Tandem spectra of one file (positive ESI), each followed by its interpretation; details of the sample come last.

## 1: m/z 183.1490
**HIGH [>50%]** 156.1378 [C9H18NO+ (loss of HCN)]
**MID [10-50%]** 183.1488 [C10H19N2O+ precursor],159.9691
**LOW [<10%]** 113.9632,141.9589,131.9730,157.1388,85.0654,177.9799,97.9692,115.9790
-> Ion C10H19N2O+, likely [M+H]+ of C10H18N2O; structure open. Elutes at 1.2 min.

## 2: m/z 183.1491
**HIGH [>50%]** 156.1381 [C9H18NO+ (loss of HCN)]
**MID [10-50%]** 183.1491 [C10H19N2O+ precursor],159.9694
**LOW [<10%]** 113.9626,97.9698,85.0668,177.9786
-> Ion C10H19N2O+, likely [M+H]+ of C10H18N2O; structure open. Elutes at 1.2 min.

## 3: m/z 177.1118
**HIGH [>50%]** 103.0388 [C4H7O3+ (loss of C4H10O)]
**MID [10-50%]** 142.0362,158.9598,177.1122 [C8H17O4+ precursor],128.9499,170.9634,91.0502,114.9731,108.9879
**LOW [<10%]** 129.9518,131.1039,143.0488,146.9678,121.0496 [C4H9O4+ (loss of C4H8)],159.1078,149.0069
-> Ion formula C8H17O4+; adduct and structure open. May be an in-source fragment. Elutes at 1.2 min.

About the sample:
Species: Homo sapiens
Instrument: maXis
Preparation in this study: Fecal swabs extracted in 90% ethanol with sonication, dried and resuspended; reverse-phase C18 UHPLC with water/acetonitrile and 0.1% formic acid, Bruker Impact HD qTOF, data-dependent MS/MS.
Extract: 90% ethanol
Material: feces (swab extract)
Dataset: AMG 500 09202016
